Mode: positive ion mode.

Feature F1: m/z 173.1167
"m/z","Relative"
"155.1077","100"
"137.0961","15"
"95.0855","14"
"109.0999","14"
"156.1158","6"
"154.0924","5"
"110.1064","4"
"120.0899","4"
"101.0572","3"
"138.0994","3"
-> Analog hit: delta-Decalactone | CCCCCC1CCCC(=O)O1 | [M+H]+ | delta +1.9793 | +O -CH2. That gives C9H16O3 ([M+H]+). The scaffold is a hypothesis. tR 3.7 min.
Assigned peaks: 95.0855 C7H11+; 109.0999 C8H13+; 137.0961 C9H13O+; 155.1077 C9H15O2+

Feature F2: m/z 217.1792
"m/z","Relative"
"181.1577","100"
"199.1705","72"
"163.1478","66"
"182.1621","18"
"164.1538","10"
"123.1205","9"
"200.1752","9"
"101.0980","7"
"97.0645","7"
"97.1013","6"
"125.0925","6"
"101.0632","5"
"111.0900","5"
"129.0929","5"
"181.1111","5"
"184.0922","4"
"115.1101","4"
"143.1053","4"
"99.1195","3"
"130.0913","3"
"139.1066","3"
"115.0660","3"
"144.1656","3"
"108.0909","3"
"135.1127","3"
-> Likely formula C12H24O3 ([M+H]+, ion C12H25O3+). (p = 0.95). tR 4.9 min.
Assigned peaks: 97.0645 C6H9O+; 97.1013 C7H13+; 115.1101 C7H15O+; 163.1478 C12H19+; 181.1577 C12H21O+; 199.1705 C12H23O2+

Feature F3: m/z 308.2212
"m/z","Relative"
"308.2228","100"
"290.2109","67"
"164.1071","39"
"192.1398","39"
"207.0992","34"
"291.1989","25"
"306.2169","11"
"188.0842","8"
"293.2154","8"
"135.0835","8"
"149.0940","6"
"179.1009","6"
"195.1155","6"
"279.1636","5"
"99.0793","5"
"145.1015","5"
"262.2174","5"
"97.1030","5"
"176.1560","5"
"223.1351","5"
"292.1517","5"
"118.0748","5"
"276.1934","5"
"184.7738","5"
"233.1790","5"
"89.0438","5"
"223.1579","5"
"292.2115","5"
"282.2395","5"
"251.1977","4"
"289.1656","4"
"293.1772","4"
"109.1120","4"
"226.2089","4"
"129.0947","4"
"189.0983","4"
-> The ion is C18H30NO3+. (p = 0.93). tR 5.7 min.
Structure candidates for C18H29NO3 [M+H]+, most likely first: O=C(O)CC1(CN2CC3(CCCCC3)CC2=O)CCCCC1 (17%); other (83%)
Assigned peaks: 97.1030 C7H13+; 99.0793 C6H11O+; 145.1015 C11H13+; 164.1071 C10H14NO+; 192.1398 C12H18NO+; 195.1155 C15H15+; 262.2174 C17H28NO+; 276.1934 C17H26NO2+; 290.2109 C18H28NO2+; 308.2228 precursor

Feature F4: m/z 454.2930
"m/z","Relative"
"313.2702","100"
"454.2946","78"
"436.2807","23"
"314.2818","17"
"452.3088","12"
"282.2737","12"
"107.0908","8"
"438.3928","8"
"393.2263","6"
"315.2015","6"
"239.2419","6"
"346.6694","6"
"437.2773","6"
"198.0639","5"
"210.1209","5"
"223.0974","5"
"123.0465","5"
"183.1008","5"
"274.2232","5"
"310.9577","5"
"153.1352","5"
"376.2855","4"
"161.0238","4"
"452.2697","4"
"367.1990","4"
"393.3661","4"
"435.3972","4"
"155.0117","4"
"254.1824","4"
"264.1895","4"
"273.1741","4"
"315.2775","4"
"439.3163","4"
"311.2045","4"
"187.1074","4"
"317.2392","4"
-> LPE 16:0, C21H44NO7P, [M+H]+; lysophosphatidylethanolamine by its class-specific fragments. tR 5.8 min.
Assigned peaks: 161.0238 C9H5O3+; 183.1008 C10H15O3+; 223.0974 C12H15O4+; 436.2807 C21H43NO6P+; 454.2946 precursor

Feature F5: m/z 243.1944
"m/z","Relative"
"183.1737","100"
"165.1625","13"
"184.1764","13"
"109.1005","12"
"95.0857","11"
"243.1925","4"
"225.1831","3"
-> Likely formula C14H26O3 ([M+H]+, ion C14H27O3+). (p = 0.71). tR 5.9 min.
Assigned peaks: 95.0857 C7H11+; 109.1005 C8H13+; 165.1625 C12H21+; 183.1737 C12H23O+

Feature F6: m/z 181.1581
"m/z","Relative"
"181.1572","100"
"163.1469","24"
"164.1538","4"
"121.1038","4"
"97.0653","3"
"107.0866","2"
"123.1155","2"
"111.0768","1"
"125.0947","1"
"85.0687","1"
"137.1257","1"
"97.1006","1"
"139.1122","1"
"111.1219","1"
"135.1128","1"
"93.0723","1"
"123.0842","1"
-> The ion is C12H21O+. (p = 1.00). tR 5.9 min.
Assigned peaks: 97.0653 C6H9O+; 97.1006 C7H13+; 107.0866 C8H11+; 123.1155 C9H15+; 125.0947 C8H13O+; 139.1122 C9H15O+; 163.1469 C12H19+; 181.1572 precursor

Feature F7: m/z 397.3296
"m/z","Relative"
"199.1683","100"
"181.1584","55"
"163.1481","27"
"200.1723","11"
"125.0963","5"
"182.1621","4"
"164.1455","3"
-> The ion is C24H45O4+. Likely class: Lactones. (p = 1.00). tR 5.9 min.
Assigned peaks: 125.0963 C8H13O+; 163.1481 C12H19+; 181.1584 C12H21O+; 199.1683 C12H23O2+

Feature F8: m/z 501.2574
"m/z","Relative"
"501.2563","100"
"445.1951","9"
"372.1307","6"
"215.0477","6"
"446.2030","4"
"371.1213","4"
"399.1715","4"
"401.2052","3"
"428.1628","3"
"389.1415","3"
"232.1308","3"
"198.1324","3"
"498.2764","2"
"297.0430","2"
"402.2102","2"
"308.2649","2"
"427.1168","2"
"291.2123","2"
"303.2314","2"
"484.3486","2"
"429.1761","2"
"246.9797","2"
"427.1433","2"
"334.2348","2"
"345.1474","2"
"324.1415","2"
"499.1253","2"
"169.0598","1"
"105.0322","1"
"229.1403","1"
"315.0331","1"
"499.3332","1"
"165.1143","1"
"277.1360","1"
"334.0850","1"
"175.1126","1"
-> No confident match or formula. tR 6.7 min.

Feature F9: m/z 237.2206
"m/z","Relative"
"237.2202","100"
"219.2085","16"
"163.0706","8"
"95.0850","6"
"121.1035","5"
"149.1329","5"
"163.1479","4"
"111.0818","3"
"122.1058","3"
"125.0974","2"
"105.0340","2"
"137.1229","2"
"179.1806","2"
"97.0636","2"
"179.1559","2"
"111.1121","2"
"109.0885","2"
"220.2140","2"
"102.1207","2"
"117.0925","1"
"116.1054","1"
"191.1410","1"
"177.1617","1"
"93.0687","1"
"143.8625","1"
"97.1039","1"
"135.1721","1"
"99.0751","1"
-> The ion is C16H29O+. (p = 0.99). tR 7.1 min.
Assigned peaks: 93.0687 C7H9+; 95.0850 C7H11+; 97.0636 C6H9O+; 111.0818 C7H11O+; 125.0974 C8H13O+; 149.1329 C11H17+; 163.1479 C12H19+; 179.1806 C13H23+; 219.2085 C16H27+; 237.2202 precursor

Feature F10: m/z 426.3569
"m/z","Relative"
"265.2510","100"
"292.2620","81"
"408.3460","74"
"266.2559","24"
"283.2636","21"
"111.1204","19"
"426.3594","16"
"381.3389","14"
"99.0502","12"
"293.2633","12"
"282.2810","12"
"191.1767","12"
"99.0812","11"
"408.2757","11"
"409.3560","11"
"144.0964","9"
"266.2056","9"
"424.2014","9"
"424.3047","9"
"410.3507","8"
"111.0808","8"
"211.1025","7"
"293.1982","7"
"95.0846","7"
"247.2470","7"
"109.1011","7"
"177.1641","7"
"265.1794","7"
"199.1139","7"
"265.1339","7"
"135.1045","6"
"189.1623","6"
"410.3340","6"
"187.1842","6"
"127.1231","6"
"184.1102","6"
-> The ion is C25H48NO4+. (p = 0.99). tR 7.6 min.
Assigned peaks: 95.0846 C7H11+; 99.0812 C6H11O+; 109.1011 C8H13+; 111.0808 C7H11O+; 177.1641 C13H21+; 189.1623 C14H21+; 199.1139 C14H15O+; 265.2510 C18H33O+; 282.2810 C18H36NO+; 283.2636 C18H35O2+; 292.2620 C19H34NO+; 381.3389 C24H45O3+; 408.3460 C25H46NO3+; 426.3594 precursor

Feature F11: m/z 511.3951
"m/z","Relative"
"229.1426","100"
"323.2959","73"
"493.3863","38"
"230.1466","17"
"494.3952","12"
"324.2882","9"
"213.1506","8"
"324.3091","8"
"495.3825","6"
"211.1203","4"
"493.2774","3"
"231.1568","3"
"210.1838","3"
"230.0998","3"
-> Likely formula C30H54O6 ([M+H]+, ion C30H55O6+). Likely class: Fatty Acyls. (p = 0.94). tR 8.4 min.
Structure candidates for C30H54O6 [M+H]+, most likely first: CCCCCCCCC=CCCCCCCCC(=O)OCC(C)OC(=O)CCCCCCCC(=O)O (in silico) (5%); CCCCCCCCC=CCCCCCCCC(=O)OCCCOC(=O)CCCCCCCC(=O)O (in silico) (5%); CCCCCCCCC=CCCCCCCCC(=O)OC(C)COC(=O)CCCCCCCC(=O)O (in silico) (4%); other (86%)
Assigned peaks: 213.1506 C12H21O3+; 229.1426 C12H21O4+; 323.2959 C21H39O2+; 493.3863 C30H53O5+

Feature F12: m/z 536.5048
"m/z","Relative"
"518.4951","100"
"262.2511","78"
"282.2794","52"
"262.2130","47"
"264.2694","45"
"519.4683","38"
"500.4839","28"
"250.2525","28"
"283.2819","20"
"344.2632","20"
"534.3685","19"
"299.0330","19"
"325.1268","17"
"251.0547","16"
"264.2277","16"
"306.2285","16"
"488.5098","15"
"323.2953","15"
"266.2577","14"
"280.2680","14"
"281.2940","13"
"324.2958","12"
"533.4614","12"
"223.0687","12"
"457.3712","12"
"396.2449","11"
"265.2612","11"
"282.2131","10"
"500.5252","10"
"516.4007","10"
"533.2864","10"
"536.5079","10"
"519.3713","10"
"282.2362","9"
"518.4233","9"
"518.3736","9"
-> Fragments are those of a ceramide. Mass fits Cer 34:2;O2, C34H65NO3, as [M+H]+. tR 9.4 min.
Assigned peaks: 250.2525 C17H32N+; 262.2511 C18H32N+; 264.2694 C18H34N+; 282.2794 C18H36NO+; 323.2953 C21H39O2+; 500.4839 C34H62NO+; 518.4951 C34H64NO2+; 536.5079 precursor

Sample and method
Organism: Homo sapiens
Mass spectrometer: maXis
Material: skin swab
Clinical group: deceased
Method: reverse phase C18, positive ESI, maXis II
Extract: 80% methanol
Treatment: decomposition of donor body outdoors
Study: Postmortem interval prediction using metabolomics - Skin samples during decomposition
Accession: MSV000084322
